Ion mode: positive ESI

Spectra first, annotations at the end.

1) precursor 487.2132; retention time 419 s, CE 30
≤ 10 %: 61.0285; 69.0335; 91.0390; 97.0284; 127.0389 [C6H7O3+]; 145.0495; 146.0811 [C6H12NO3+]; 205.1182 [C8H17N2O4+]; 226.8492; 226.8543; 325.1604 [C12H25N2O8+]
10–30 %: 82.0652; 85.0285; 100.0757 [C5H10NO+]; 145.0971 [C6H13N2O2+]
> 30 %: 128.0705 [C6H10NO2+]; 163.1077 [C6H15N2O3+]; 487.2133 [C18H35N2O13+ precursor]
2) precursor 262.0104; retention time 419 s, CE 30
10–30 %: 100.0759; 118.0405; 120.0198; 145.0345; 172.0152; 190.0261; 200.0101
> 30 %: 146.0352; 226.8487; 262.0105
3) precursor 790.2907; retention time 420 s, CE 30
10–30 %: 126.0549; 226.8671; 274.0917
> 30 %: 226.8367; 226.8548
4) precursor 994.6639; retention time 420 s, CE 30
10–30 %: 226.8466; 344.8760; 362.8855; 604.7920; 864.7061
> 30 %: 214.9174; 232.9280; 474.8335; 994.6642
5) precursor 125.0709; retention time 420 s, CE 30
≤ 10 %: 56.0495; 80.0495 [C5H6N+ (loss of CH3NO)]; 82.0652 [C5H8N+ (loss of HNCO)]; 83.0605 [C4H7N2+ (loss of C2H2O)]; 84.0445 [C4H6NO+ (loss of C2H3N)]; 84.0638; 84.9598; 95.0604; 102.0219; 107.0603 [C6H7N2+ (loss of H2O)]; 108.0444 [C6H6NO+ (loss of NH3)]
10–30 %: 96.0682; 97.0760 [C5H9N2+ (loss of CO)]
> 30 %: 125.0709 [C6H9N2O+ precursor]
6) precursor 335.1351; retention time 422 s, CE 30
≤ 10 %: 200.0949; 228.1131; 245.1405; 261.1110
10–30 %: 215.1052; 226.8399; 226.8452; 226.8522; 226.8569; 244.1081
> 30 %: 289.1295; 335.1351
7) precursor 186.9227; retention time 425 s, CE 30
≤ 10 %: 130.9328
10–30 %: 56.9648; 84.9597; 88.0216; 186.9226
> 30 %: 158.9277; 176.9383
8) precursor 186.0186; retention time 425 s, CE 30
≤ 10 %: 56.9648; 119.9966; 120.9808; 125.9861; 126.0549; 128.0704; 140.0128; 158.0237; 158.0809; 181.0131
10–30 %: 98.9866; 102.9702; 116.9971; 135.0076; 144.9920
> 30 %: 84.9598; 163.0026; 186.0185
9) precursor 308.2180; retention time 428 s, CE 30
≤ 10 %: 98.0964 [C6H12N+]; 146.1651 [C7H20N3+]; 185.1284; 226.8499; 234.1336 [C10H20NO5+ (loss of C3H10N2)]; 256.8997; 256.9054; 272.1971 [C13H26N3O3+ (loss of 2 H2O)]; 284.8947; 284.8996; 285.0278; 290.2075 [C13H28N3O4+ (loss of H2O)]
10–30 %: 72.0809 [C4H10N+]; 84.0809 [C5H10N+]; 112.1121 [C7H14N+]; 129.1386 [C7H17N2+]; 216.1230 [C10H18NO4+ (loss of C3H12N2O)]
> 30 %: 308.2180 [C13H30N3O5+ precursor]
10) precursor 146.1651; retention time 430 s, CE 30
≤ 10 %: 58.0652 [C3H8N+ (loss of C4H12N2)]; 75.0918 [C3H11N2+ (loss of C4H9N)]; 81.0336; 84.0809; 84.9598; 86.0601; 118.0651; 121.9662; 122.9694; 123.9644; 129.0547
10–30 %: 82.0652; 112.1121; 128.0706; 129.1386 [C7H17N2+ (loss of NH3)]
> 30 %: 72.0809 [C4H10N+ (loss of C3H10N2)]; 100.0758; 146.1652 [C7H20N3+ precursor]
11) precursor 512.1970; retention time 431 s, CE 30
10–30 %: 75.0442 [C3H7O2+]; 126.0552 [C6H8NO2+]; 144.0657 [C6H10NO3+]; 168.0654 [C8H10NO3+]; 186.0762 [C8H12NO4+]; 226.8536
> 30 %: 138.0548 [C7H8NO2+]; 204.0866 [C8H14NO5+]; 512.1978 [C20H34NO14+ precursor]
12) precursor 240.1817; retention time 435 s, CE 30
≤ 10 %: 102.9703; 114.0662 [C4H8N3O+]; 148.0871 [C8H10N3+ (loss of C3H12N2O)]; 166.0290; 168.0446; 197.1399 [C9H17N4O+ (loss of C2H5N)]
10–30 %: 96.0809 [C6H10N+]; 179.1292 [C9H15N4+ (loss of C2H7NO)]; 226.8454; 234.9611
> 30 %: 84.0809 [C5H10N+]; 84.9598; 127.1230 [C7H15N2+]; 139.1230 [C8H15N2+]; 166.0975 [C8H12N3O+ (loss of C3H10N2)]; 216.9506; 222.1713 [C11H20N5+ (loss of H2O)]; 240.1821 [C11H22N5O+ precursor]

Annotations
1 (487.2132): C18H34N2O13, [M+H]+: Glucosylgalactosyl hydroxylysine or an isomer (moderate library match). NCC(CCC(N)C(=O)O)OC1OC(CO)C(O)C(O)C1OC1OC(CO)C(O)C(O)C1O. Class: Fatty Acyls.
2 (262.0104): No annotation.
3 (790.2907): Not annotated.
4 (994.6639): Not annotated.
5 (125.0709): Composition C6H9N2O+; not identified further. May be an in-source fragment.
6 (335.1351): No confident match or formula.
7 (186.9227): No annotation.
8 (186.0186): No confident match or formula.
9 (308.2180): Likely formula C13H29N3O5 ([M+H]+, ion C13H30N3O5+). Class: Organooxygen compounds.
10 (146.1651): spermidine, NCCCCNCCCN; C7H19N3, [M+H]+. No standard was run. Class: Organonitrogen compounds.
Chance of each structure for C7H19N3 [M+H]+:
- spermidine, NCCCCNCCCN: 91%
- not listed: 9%
11 (512.1970): Composition C20H34NO14+; not identified further. Class: Organooxygen compounds.
12 (240.1817): Ion formula probably C11H22N5O+.
